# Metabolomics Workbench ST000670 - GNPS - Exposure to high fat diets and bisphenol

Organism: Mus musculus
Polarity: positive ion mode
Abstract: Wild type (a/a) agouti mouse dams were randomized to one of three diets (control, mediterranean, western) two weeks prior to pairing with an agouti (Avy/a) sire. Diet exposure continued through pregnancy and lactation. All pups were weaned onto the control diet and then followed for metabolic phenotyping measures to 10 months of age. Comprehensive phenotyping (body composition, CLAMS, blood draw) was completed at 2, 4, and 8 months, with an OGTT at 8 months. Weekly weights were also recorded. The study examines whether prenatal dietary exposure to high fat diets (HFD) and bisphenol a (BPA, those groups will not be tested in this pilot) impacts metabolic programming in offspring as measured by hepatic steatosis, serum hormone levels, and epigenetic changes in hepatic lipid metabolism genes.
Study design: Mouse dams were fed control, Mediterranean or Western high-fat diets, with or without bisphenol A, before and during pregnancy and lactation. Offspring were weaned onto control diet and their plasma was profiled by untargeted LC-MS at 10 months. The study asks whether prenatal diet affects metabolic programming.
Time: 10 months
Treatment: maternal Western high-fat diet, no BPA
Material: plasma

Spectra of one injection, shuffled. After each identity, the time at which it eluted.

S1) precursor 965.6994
88.1129:8 269.2262:3 287.2373:3 337.2741:10[C21H37O3+] 599.5019:100[C39H67O4+] 601.5142:3 623.5018:51 903.7413:15 920.7673:57 965.6962:68[C61H98KO6+ precursor]
S2) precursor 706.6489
147.1168:3 161.1334:4[C12H17+] 203.1796:2 243.2115:3 257.2265:2 383.3679:100[C28H47+] 397.3845:99[C29H49+] 579.5397:5 694.6512:18 706.6522:25[C48H84NO2+ precursor]
S3) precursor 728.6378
147.1162:7[C11H15+] 161.1322:9[C12H17+] 175.1483:5[C13H19+] 243.2095:7 257.2266:4[C19H29+] 287.2734:4[C21H35+] 369.3512:81[C27H45+] 370.3553:100 383.3672:54[C28H47+] 728.6326:19[C50H82NO2+ precursor]
S4) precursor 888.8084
575.5067:3 577.5184:100[C37H69O4+] 589.5194:18[C38H69O4+] 591.5347:9[C38H71O4+] 601.5190:8[C39H69O4+] 603.5343:73[C39H71O4+] 615.5361:4[C40H71O4+] 870.8636:3 876.8079:4 888.8019:61[C56H106NO6+ precursor]
S5) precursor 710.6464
161.1331:2 243.2100:3 287.2769:3 297.2401:3 367.3360:19[C27H43+] 369.3512:100[C27H45+] 385.3435:6 665.5818:5 682.6143:29[C45H80NO3+] 710.6409:26[C47H84NO3+ precursor]
S6) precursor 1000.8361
625.5184:4[C41H69O4+] 651.5312:3 653.5497:12[C43H73O4+] 655.5641:2[C43H75O4+] 679.5608:4 922.3040:2 983.8069:5[C65H107O6+] 987.4235:16 987.9056:3 1000.8306:100[C65H110NO6+ precursor]
S7) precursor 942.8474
561.5243:6[C37H69O3+] 563.5396:9[C37H71O3+] 591.5338:3[C38H71O4+] 599.5031:11[C39H67O4+] 601.5186:4[C39H69O4+] 643.5667:7[C42H75O4+] 645.5814:22[C42H77O4+] 860.8071:9[C55H106NO5+] 925.8233:8[C60H109O6+] 942.8489:100[C60H112NO6+ precursor]
S8) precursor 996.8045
116.1435:5 339.2888:22[C21H39O3+] 625.5183:97[C41H69O4+] 627.5317:8 649.5156:22 651.5330:100[C43H71O4+] 673.5159:22 955.7750:14[C63H103O6+] 972.7986:54 996.7985:89[C65H106NO6+ precursor]
S9) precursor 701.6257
135.1166:2 147.1158:3 161.1319:4[C12H17+] 175.1477:2 243.2117:2 383.3677:100[C28H47+] 680.6334:15 701.6226:14[C49H81O2+ precursor]
S10) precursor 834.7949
184.0729:11 537.5241:100[C35H69O3+] 561.5244:65[C37H69O3+] 575.5061:23 589.5554:4[C39H73O3+] 817.7708:9[C53H101O5+] 834.7930:59[C53H104NO5+ precursor]
S11) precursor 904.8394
102.1291:9 264.2673:9 573.4861:51 575.5018:64[C37H67O4+] 577.5167:11[C37H69O4+] 586.5963:17[C40H76NO+] 599.5009:15 601.5197:58 890.7252:16 890.8171:100[C56H108NO6+]
S12) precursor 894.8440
566.5590:6 567.5626:6 579.5353:100[C37H71O4+] 592.5743:3 593.5789:5 607.5652:21[C39H75O4+] 866.8159:76[C54H108NO6+] 894.8482:44[C56H112NO6+ precursor]
S13) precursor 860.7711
523.4712:10[C33H63O4+] 551.5028:5[C35H67O4+] 561.4880:13[C36H65O4+] 563.5026:16[C36H67O4+] 575.5030:12[C37H67O4+] 587.5029:11[C38H67O4+] 589.5187:4[C38H69O4+] 601.5190:10[C39H69O4+] 796.7358:10[C49H98NO6+] 860.7706:100[C54H102NO6+ precursor]

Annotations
S1 (965.6994): Tentative composition C61H98KO6+. RT = 10.0 min
S2 (706.6489): SE 29:1/19:3, CCC=CCC=CCC=CCCCCCCCCC(=O)OC1CCC2(C)C(=CCC3C2CCC2(C)C(C(C)CCC(CC)C(C)C)CCC32)C1 or a close isomer (C48H80O2, [M+NH4]+). Likely class: Steroids and steroid derivatives. RT = 11.0 min.
Structure candidates for C48H80O2 [M+NH4]+, most likely first: CCCCCC=CCC=CCC=CCC=CCCCC(=O)OC1CCC2(C)C(CCC3C2CCC2(C)C(C(C)CCC(C)C(C)C)CCC32)C1 0.19 | SE 29:1/19:3, CCC=CCC=CCC=CCCCCCCCCC(=O)OC1CCC2(C)C(=CCC3C2CCC2(C)C(C(C)CCC(CC)C(C)C)CCC32)C1 0.16 | not listed 0.65
S3 (728.6378): Lipid: CE 23:6 (C50H78O2, [M+NH4]+). RT = 10.7 min
S4 (888.8084): Tentative composition C56H106NO6+. RT = 10.6 min
S5 (710.6464): Ion formula C47H84NO3+; adduct and structure open. Likely class: Steroids and steroid derivatives. RT = 9.9 min
S6 (1000.8361): [M+NH4]+ of TG 62:10, C65H106O6 (rule-based lipid annotation). RT = 10.5 min
S7 (942.8474): Ion formula C60H112NO6+; adduct and structure open. Likely class: Glycerolipids. RT = 10.9 min
S8 (996.8045): Ion formula C65H106NO6+; adduct and structure open. Likely class: Glycerolipids. RT = 10.3 min
S9 (701.6257): Ion C49H81O2+, likely [M+H]+ of C49H80O2; structure open. Likely class: Steroids and steroid derivatives. RT = 10.9 min.
Structure candidates for C49H80O2 [M+H]+, most likely first: CCCCCC=CC=CC=CC=CCCCCCCCC(=O)OC1CCC2(C)C(=CCC3C2CCC2(C)C(C(C)CCC(C)C(C)C)CCC32)C1 0.49 | not listed 0.51
S10 (834.7949): Ion C53H104NO5+, likely [M+NH4]+ of C53H100O5; structure open. Likely class: Glycerolipids. RT = 10.8 min
S11 (904.8394): Ion formula C57H110NO6+; adduct and structure open. Likely class: Glycerolipids. RT = 10.2 min
S12 (894.8440): Ion formula C56H112NO6+; adduct and structure open. Likely class: Glycerolipids. RT = 11.2 min
S13 (860.7711): Ion formula C54H102NO6+; adduct and structure open. Likely class: Glycerolipids. RT = 10.4 min
